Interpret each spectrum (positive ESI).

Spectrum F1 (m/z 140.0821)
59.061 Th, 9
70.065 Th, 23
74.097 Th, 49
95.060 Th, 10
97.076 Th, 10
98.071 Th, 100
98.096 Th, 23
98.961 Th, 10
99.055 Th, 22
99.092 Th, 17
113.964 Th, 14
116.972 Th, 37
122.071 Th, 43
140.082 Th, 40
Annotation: Likely formula C6H9N3O ([M+H]+, ion C6H10N3O+). Eluted at 423 s.
Fragment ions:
- 59.061 C2H7N2+
- 70.065 C4H8N+
- 95.060 C5H7N2+
- 97.076 C5H9N2+
- 98.071 C4H8N3+
- 99.055 C4H7N2O+
- 122.071 C6H8N3+
- 140.082 precursor

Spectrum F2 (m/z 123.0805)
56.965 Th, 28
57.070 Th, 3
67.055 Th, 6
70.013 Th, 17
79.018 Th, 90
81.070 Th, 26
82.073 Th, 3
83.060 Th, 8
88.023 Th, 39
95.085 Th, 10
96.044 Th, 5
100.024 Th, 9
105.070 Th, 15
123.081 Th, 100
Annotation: Likely formula C8H10O ([M+H]+, ion C8H11O+). Eluted at 246 s.
Fragment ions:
- 67.055 C5H7+
- 79.018 C5H3O+
- 81.070 C6H9+
- 95.085 C7H11+
- 105.070 C8H9+
- 123.081 precursor

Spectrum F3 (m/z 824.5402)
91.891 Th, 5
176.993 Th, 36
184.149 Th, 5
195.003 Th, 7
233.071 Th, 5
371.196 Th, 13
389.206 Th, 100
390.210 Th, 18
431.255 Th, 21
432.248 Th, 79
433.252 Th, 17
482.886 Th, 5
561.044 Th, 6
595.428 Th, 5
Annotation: Unknown. Eluted at 295 s.

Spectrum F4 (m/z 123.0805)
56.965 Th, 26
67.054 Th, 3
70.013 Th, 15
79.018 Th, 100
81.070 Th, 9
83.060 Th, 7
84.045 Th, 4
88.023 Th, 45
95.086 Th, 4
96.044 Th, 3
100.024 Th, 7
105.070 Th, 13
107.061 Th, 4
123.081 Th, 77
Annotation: Composition C8H11O+; not identified further. Possibly formed in the source. Eluted at 277 s.
Fragment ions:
- 79.018 C5H3O+
- 81.070 C6H9+
- 95.086 C7H11+
- 105.070 C8H9+
- 123.081 precursor

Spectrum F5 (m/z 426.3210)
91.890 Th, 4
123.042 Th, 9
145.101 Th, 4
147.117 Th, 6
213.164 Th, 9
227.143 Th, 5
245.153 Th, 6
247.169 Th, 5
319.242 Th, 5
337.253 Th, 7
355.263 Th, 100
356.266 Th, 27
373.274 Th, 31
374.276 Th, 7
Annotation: Level 3: C24H40O5 | [M+NH4]+ | cholic acid or isomer | C1(O)CC2C(C(O)CC3CC(O)CCC32C)C2CCC(C(C)CCC(=O)O)C12C. Eluted at 266 s.
Fragment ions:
- 145.101 C11H13+
- 147.117 C11H15+
- 213.164 C16H21+
- 227.143 C16H19O+
- 337.253 C24H33O+
- 355.263 C24H35O2+
- 373.274 C24H37O3+

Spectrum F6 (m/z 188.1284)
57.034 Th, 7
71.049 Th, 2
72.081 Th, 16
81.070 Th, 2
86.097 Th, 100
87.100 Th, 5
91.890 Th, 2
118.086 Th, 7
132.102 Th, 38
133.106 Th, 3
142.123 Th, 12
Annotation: Likely formula C9H17NO3 ([M+H]+, ion C9H18NO3+). Eluted at 169 s.
Possible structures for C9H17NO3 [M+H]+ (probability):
- 4-methyl-2-(propanoylamino)pentanoic acid, CCC(=O)NC(CC(C)C)C(=O)O (0.21)
- something else (0.79)
Fragment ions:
- 57.034 C3H5O+
- 72.081 C4H10N+
- 86.097 C5H12N+
- 118.086 C5H12NO2+
- 132.102 C6H14NO2+
- 142.123 C8H16NO+

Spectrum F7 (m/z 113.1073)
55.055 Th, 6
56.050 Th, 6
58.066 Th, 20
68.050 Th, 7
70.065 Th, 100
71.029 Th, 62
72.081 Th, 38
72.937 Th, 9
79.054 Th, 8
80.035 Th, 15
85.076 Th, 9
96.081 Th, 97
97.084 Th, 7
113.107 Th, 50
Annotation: Composition C6H13N2+; not identified further. Eluted at 250 s.
Fragment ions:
- 55.055 C4H7+
- 56.050 C3H6N+
- 58.066 C3H8N+
- 68.050 C4H6N+
- 70.065 C4H8N+
- 72.081 C4H10N+
- 85.076 C4H9N2+
- 96.081 C6H10N+
- 113.107 precursor

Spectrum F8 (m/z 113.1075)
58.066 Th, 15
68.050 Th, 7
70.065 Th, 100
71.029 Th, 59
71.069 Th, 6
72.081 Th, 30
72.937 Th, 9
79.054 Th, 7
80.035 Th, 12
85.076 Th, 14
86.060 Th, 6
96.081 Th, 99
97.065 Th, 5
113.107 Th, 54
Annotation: Likely formula C6H12N2 ([M+H]+, ion C6H13N2+). Eluted at 239 s.
Fragment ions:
- 58.066 C3H8N+
- 68.050 C4H6N+
- 70.065 C4H8N+
- 72.081 C4H10N+
- 85.076 C4H9N2+
- 96.081 C6H10N+
- 113.107 precursor

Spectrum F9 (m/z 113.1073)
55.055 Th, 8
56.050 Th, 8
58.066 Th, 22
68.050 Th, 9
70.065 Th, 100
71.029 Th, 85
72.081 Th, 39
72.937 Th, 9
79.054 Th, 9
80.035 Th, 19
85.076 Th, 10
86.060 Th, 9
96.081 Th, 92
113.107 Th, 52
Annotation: Composition C6H13N2+; not identified further. Eluted at 262 s.
Fragment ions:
- 55.055 C4H7+
- 56.050 C3H6N+
- 58.066 C3H8N+
- 68.050 C4H6N+
- 70.065 C4H8N+
- 72.081 C4H10N+
- 85.076 C4H9N2+
- 96.081 C6H10N+
- 113.107 precursor

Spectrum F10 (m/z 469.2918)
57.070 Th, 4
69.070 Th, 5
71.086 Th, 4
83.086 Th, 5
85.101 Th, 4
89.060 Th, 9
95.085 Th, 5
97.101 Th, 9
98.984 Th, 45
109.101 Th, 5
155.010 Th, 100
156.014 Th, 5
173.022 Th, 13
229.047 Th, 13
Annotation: Lipid LPG O-16:1 (C22H45O8P, [M+H]+); chains and positions are not fixed. Eluted at 368 s.
Fragment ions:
- 69.070 C5H9+
- 71.086 C5H11+
- 83.086 C6H11+
- 85.101 C6H13+
- 89.060 C4H9O2+
- 95.085 C7H11+
- 97.101 C7H13+
- 98.984 H4O4P+
- 109.101 C8H13+
- 155.010 C3H8O5P+
- 173.022 C3H10O6P+
- 229.047 C6H14O7P+

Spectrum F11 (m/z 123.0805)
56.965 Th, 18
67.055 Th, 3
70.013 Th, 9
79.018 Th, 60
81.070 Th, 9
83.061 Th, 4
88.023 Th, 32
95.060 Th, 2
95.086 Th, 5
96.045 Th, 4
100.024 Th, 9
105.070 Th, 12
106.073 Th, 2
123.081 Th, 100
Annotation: Likely formula C8H10O ([M+H]+, ion C8H11O+). Eluted at 224 s.
Fragment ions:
- 67.055 C5H7+
- 79.018 C5H3O+
- 81.070 C6H9+
- 95.086 C7H11+
- 105.070 C8H9+
- 123.081 precursor

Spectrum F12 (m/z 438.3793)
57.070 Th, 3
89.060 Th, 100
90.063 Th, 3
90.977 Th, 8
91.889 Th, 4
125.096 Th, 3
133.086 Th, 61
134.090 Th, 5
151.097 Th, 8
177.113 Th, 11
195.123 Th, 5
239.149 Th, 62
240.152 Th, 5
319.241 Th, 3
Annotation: Likely formula C23H48O6 ([M+NH4]+, ion C23H52NO6+). Likely class: Organooxygen compounds. Eluted at 375 s.
Possible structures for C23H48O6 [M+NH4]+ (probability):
- 2-[2-[2-[2-(2-tridecoxyethoxy)ethoxy]ethoxy]ethoxy]ethanol, CCCCCCCCCCCCCOCCOCCOCCOCCOCCO (0.13)
- CCCCCCCCCCCC(C)OCCOCCOCCOCCOCCO (in silico) (0.08)
- CCCCCCCC(CCCCC)OCCOCCOCCOCCOCCO (0.03)
- something else (0.76)
Fragment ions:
- 151.097 C6H15O4+
- 195.123 C8H19O5+
- 239.149 C10H23O6+

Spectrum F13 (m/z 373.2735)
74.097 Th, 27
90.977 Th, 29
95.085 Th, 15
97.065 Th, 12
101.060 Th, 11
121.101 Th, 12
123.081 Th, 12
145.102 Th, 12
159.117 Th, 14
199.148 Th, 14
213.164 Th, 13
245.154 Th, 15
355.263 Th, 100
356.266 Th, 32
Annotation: Composition C24H37O3+; not identified further. Possibly formed in the source. Eluted at 261 s.
Fragment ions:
- 95.085 C7H11+
- 97.065 C6H9O+
- 101.060 C5H9O2+
- 121.101 C9H13+
- 123.081 C8H11O+
- 145.102 C11H13+
- 159.117 C12H15+
- 199.148 C15H19+
- 213.164 C16H21+
- 245.154 C16H21O2+
- 355.263 C24H35O2+

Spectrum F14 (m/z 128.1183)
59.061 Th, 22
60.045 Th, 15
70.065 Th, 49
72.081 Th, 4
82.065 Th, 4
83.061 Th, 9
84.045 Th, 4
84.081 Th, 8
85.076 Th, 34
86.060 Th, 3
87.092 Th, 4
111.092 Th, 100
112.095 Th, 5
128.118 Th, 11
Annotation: Composition C6H14N3+; not identified further. Eluted at 422 s.
Possible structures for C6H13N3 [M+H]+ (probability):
- 2-(2-methyl-4,5-dihydroimidazol-1-yl)ethanamine, CC1=NCCN1CCN (0.10)
- something else (0.90)
Fragment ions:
- 59.061 C2H7N2+
- 70.065 C4H8N+
- 72.081 C4H10N+
- 83.061 C4H7N2+
- 84.081 C5H10N+
- 85.076 C4H9N2+
- 87.092 C4H11N2+
- 111.092 C6H11N2+
- 128.118 precursor

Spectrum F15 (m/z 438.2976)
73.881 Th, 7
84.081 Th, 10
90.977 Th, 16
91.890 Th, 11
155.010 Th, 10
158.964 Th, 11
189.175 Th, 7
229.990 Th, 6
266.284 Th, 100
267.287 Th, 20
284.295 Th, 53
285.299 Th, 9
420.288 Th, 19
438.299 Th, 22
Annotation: Likely formula C21H44NO6P ([M+H]+, ion C21H45NO6P+). Eluted at 333 s.
Fragment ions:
- 84.081 C5H10N+
- 155.010 C3H8O5P+
- 266.284 C18H36N+
- 284.295 C18H38NO+
- 420.288 C21H43NO5P+
- 438.299 precursor

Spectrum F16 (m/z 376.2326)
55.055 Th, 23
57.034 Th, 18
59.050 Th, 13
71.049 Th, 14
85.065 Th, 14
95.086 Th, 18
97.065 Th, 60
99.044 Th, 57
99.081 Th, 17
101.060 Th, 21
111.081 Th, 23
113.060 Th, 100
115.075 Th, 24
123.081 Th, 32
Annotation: Likely formula C18H30O7 ([M+NH4]+, ion C18H34NO7+). Eluted at 238 s.
Fragment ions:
- 55.055 C4H7+
- 57.034 C3H5O+
- 59.050 C3H7O+
- 71.049 C4H7O+
- 85.065 C5H9O+
- 95.086 C7H11+
- 97.065 C6H9O+
- 99.044 C5H7O2+
- 99.081 C6H11O+
- 101.060 C5H9O2+
- 111.081 C7H11O+
- 113.060 C6H9O2+
- 115.075 C6H11O2+
- 123.081 C8H11O+

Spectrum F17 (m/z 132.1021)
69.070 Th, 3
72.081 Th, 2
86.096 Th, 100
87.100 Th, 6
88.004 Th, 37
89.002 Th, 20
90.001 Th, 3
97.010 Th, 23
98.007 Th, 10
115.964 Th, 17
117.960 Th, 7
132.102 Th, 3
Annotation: Likely formula C6H13NO2 ([M+H]+, ion C6H14NO2+). Eluted at 388 s.
Possible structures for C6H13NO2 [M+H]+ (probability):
- Leucine, CC(C)CC(N)C(=O)O (0.13)
- Isoleucine, CCC(C)C(N)C(=O)O (0.06)
- Norleucine, CCCCC(N)C(=O)O (0.04)
- something else (0.77)
Fragment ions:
- 86.096 C5H12N+
- 132.102 precursor

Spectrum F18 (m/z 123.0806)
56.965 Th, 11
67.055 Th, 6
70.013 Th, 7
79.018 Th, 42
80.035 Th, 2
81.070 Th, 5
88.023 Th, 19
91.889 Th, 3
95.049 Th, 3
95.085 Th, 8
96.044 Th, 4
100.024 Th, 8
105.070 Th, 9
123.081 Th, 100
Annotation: Likely formula C8H10O ([M+H]+, ion C8H11O+). Eluted at 170 s.
Fragment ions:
- 67.055 C5H7+
- 79.018 C5H3O+
- 81.070 C6H9+
- 95.049 C6H7O+
- 95.085 C7H11+
- 105.070 C8H9+
- 123.081 precursor

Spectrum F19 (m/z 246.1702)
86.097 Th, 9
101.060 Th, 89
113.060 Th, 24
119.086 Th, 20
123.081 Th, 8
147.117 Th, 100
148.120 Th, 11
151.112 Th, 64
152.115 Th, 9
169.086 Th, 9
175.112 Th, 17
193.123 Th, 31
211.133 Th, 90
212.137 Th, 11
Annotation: Composition C12H24NO4+; not identified further. Eluted at 164 s.
Fragment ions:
- 101.060 C5H9O2+
- 113.060 C6H9O2+
- 119.086 C9H11+
- 123.081 C8H11O+
- 147.117 C11H15+
- 151.112 C10H15O+
- 169.086 C9H13O3+
- 175.112 C12H15O+
- 193.123 C12H17O2+
- 211.133 C12H19O3+

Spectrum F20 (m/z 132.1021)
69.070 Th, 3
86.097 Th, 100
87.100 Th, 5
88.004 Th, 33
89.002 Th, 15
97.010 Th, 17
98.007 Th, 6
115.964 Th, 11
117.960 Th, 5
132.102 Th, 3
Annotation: Likely formula C6H13NO2 ([M+H]+, ion C6H14NO2+). Eluted at 414 s.
Possible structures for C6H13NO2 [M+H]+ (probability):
- Leucine, CC(C)CC(N)C(=O)O (0.13)
- Isoleucine, CCC(C)C(N)C(=O)O (0.06)
- Norleucine, CCCCC(N)C(=O)O (0.04)
- something else (0.77)
Fragment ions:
- 86.097 C5H12N+
- 132.102 precursor

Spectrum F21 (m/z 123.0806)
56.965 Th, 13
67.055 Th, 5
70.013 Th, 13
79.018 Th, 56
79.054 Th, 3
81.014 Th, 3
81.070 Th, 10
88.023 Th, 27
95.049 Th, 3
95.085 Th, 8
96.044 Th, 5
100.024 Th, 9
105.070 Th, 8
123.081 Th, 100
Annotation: Likely formula C8H10O ([M+H]+, ion C8H11O+). Eluted at 181 s.
Fragment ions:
- 67.055 C5H7+
- 79.018 C5H3O+
- 79.054 C6H7+
- 81.070 C6H9+
- 95.049 C6H7O+
- 95.085 C7H11+
- 105.070 C8H9+
- 123.081 precursor

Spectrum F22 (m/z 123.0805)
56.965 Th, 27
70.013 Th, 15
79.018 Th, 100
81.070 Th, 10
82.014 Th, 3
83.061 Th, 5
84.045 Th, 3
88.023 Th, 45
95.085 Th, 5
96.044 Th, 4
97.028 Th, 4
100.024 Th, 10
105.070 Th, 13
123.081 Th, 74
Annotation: Likely formula C8H10O ([M+H]+, ion C8H11O+). Eluted at 259 s.
Fragment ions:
- 79.018 C5H3O+
- 81.070 C6H9+
- 95.085 C7H11+
- 105.070 C8H9+
- 123.081 precursor

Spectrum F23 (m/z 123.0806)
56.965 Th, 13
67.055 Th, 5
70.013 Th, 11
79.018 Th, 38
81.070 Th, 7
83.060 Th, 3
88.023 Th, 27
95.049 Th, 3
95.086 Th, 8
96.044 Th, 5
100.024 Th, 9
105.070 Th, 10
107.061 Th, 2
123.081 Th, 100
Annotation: Likely formula C8H10O ([M+H]+, ion C8H11O+). Eluted at 203 s.
Fragment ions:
- 67.055 C5H7+
- 79.018 C5H3O+
- 81.070 C6H9+
- 95.049 C6H7O+
- 95.086 C7H11+
- 105.070 C8H9+
- 123.081 precursor

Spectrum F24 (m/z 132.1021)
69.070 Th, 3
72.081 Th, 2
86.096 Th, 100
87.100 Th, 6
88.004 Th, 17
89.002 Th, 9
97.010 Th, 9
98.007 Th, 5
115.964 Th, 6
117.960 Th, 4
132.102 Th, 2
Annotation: Likely formula C6H13NO2 ([M+H]+, ion C6H14NO2+). Eluted at 353 s.
Possible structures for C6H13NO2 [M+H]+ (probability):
- Leucine, CC(C)CC(N)C(=O)O (0.13)
- Isoleucine, CCC(C)C(N)C(=O)O (0.06)
- Norleucine, CCCCC(N)C(=O)O (0.04)
- something else (0.77)
Fragment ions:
- 86.096 C5H12N+
- 132.102 precursor

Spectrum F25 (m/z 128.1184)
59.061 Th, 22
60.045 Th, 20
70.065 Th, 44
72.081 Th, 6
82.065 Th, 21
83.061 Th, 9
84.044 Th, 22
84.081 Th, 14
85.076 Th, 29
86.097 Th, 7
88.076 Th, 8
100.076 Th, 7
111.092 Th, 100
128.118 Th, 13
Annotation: Likely formula C6H13N3 ([M+H]+, ion C6H14N3+). Eluted at 411 s.
Fragment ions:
- 59.061 C2H7N2+
- 70.065 C4H8N+
- 72.081 C4H10N+
- 82.065 C5H8N+
- 83.061 C4H7N2+
- 84.081 C5H10N+
- 85.076 C4H9N2+
- 86.097 C5H12N+
- 111.092 C6H11N2+
- 128.118 precursor

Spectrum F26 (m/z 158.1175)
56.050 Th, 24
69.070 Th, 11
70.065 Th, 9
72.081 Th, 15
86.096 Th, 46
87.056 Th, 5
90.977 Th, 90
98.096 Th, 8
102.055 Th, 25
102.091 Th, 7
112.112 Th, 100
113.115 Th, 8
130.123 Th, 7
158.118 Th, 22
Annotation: Likely formula C8H15NO2 ([M+H]+, ion C8H16NO2+). Eluted at 412 s.
Possible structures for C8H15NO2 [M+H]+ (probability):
- 2-(ethenylamino)-4-methylpentanoic acid, C=CNC(CC(C)C)C(=O)O (0.11)
- 2-methyl-4-(2-methylpropyl)-1,3-oxazolidin-5-one, CC(C)CC1NC(C)OC1=O (0.11)
- something else (0.78)
Fragment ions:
- 56.050 C3H6N+
- 69.070 C5H9+
- 70.065 C4H8N+
- 72.081 C4H10N+
- 86.096 C5H12N+
- 98.096 C6H12N+
- 102.055 C4H8NO2+
- 102.091 C5H12NO+
- 112.112 C7H14N+
- 130.123 C7H16NO+
- 158.118 precursor

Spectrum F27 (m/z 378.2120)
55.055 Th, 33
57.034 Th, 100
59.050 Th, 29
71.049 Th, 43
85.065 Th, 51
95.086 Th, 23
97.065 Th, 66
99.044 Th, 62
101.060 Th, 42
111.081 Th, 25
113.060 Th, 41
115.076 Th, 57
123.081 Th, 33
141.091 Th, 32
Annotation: Composition C17H32NO8+; not identified further. Eluted at 287 s.
Possible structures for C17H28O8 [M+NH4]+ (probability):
- C(OCC(COCC1CO1)(COCC1CO1)COCC1CO1)C1CO1 (0.23)
- something else (0.77)
Fragment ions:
- 55.055 C4H7+
- 57.034 C3H5O+
- 59.050 C3H7O+
- 71.049 C4H7O+
- 85.065 C5H9O+
- 95.086 C7H11+
- 97.065 C6H9O+
- 99.044 C5H7O2+
- 101.060 C5H9O2+
- 111.081 C7H11O+
- 113.060 C6H9O2+
- 115.076 C6H11O2+
- 123.081 C8H11O+
- 141.091 C8H13O2+

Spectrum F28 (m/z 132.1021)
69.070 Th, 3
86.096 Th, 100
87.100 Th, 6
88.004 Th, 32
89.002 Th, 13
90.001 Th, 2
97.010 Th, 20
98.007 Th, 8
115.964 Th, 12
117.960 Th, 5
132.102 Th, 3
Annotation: Likely formula C6H13NO2 ([M+H]+, ion C6H14NO2+). Eluted at 377 s.
Possible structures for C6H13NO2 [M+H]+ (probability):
- Leucine, CC(C)CC(N)C(=O)O (0.13)
- Isoleucine, CCC(C)C(N)C(=O)O (0.06)
- Norleucine, CCCCC(N)C(=O)O (0.04)
- something else (0.77)
Fragment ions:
- 86.096 C5H12N+
- 132.102 precursor

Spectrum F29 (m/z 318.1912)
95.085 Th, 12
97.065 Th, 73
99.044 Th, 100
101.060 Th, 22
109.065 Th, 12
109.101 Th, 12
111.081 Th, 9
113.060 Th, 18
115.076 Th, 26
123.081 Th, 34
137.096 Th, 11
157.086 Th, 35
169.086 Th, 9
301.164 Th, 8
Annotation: Composition C15H28NO6+; not identified further. Eluted at 216 s.
Fragment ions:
- 95.085 C7H11+
- 97.065 C6H9O+
- 99.044 C5H7O2+
- 101.060 C5H9O2+
- 109.065 C7H9O+
- 109.101 C8H13+
- 111.081 C7H11O+
- 113.060 C6H9O2+
- 115.076 C6H11O2+
- 123.081 C8H11O+
- 137.096 C9H13O+
- 157.086 C8H13O3+
- 169.086 C9H13O3+
- 301.164 C15H25O6+

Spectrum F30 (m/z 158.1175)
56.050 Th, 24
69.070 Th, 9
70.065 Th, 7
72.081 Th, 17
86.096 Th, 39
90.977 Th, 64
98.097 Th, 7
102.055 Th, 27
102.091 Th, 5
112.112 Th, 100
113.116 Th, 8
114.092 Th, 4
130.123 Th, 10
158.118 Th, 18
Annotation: Likely formula C8H15NO2 ([M+H]+, ion C8H16NO2+). Likely class: Carboxylic acids and derivatives. Eluted at 391 s.
Possible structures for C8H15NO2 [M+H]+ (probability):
- 2-(ethenylamino)-4-methylpentanoic acid, C=CNC(CC(C)C)C(=O)O (0.11)
- 2-methyl-4-(2-methylpropyl)-1,3-oxazolidin-5-one, CC(C)CC1NC(C)OC1=O (0.11)
- something else (0.78)
Fragment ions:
- 56.050 C3H6N+
- 69.070 C5H9+
- 70.065 C4H8N+
- 72.081 C4H10N+
- 86.096 C5H12N+
- 98.097 C6H12N+
- 102.055 C4H8NO2+
- 102.091 C5H12NO+
- 112.112 C7H14N+
- 114.092 C6H12NO+
- 130.123 C7H16NO+
- 158.118 precursor

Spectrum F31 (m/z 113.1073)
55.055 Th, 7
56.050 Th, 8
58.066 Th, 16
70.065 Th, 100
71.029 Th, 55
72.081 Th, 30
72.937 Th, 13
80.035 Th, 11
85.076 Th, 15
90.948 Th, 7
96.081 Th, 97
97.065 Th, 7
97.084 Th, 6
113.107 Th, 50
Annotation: Likely formula C6H12N2 ([M+H]+, ion C6H13N2+). Eluted at 217 s.
Fragment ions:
- 55.055 C4H7+
- 56.050 C3H6N+
- 58.066 C3H8N+
- 70.065 C4H8N+
- 72.081 C4H10N+
- 85.076 C4H9N2+
- 96.081 C6H10N+
- 113.107 precursor

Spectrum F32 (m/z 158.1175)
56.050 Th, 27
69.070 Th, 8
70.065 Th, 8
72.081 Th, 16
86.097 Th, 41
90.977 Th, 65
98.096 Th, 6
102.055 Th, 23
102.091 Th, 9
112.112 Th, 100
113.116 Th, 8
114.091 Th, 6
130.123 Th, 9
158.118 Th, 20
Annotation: Likely formula C8H15NO2 ([M+H]+, ion C8H16NO2+). Likely class: Carboxylic acids and derivatives. Eluted at 402 s.
Possible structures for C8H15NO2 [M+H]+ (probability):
- 2-(ethenylamino)-4-methylpentanoic acid, C=CNC(CC(C)C)C(=O)O (0.11)
- 2-methyl-4-(2-methylpropyl)-1,3-oxazolidin-5-one, CC(C)CC1NC(C)OC1=O (0.11)
- something else (0.78)
Fragment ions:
- 56.050 C3H6N+
- 69.070 C5H9+
- 70.065 C4H8N+
- 72.081 C4H10N+
- 86.097 C5H12N+
- 98.096 C6H12N+
- 102.055 C4H8NO2+
- 102.091 C5H12NO+
- 112.112 C7H14N+
- 114.091 C6H12NO+
- 130.123 C7H16NO+
- 158.118 precursor

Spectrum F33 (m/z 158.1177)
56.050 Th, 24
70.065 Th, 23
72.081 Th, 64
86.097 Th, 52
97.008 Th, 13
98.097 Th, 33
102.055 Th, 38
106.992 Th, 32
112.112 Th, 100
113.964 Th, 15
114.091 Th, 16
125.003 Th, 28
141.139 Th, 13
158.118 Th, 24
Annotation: Composition C8H16NO2+; not identified further. Eluted at 296 s.
Fragment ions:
- 56.050 C3H6N+
- 70.065 C4H8N+
- 72.081 C4H10N+
- 86.097 C5H12N+
- 98.097 C6H12N+
- 102.055 C4H8NO2+
- 112.112 C7H14N+
- 114.091 C6H12NO+
- 158.118 precursor

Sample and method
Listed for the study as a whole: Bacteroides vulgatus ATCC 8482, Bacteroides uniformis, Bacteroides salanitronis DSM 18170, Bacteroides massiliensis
Mass spectrometer: Q Exactive
Study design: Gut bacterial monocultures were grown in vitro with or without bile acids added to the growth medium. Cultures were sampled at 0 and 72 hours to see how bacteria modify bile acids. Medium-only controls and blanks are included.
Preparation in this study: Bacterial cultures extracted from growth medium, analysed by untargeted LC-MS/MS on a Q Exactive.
Run details: strain: Fusobacterium mortiferum; time: 72 h; treatment: bile acids added; material: bacterial culture
Study: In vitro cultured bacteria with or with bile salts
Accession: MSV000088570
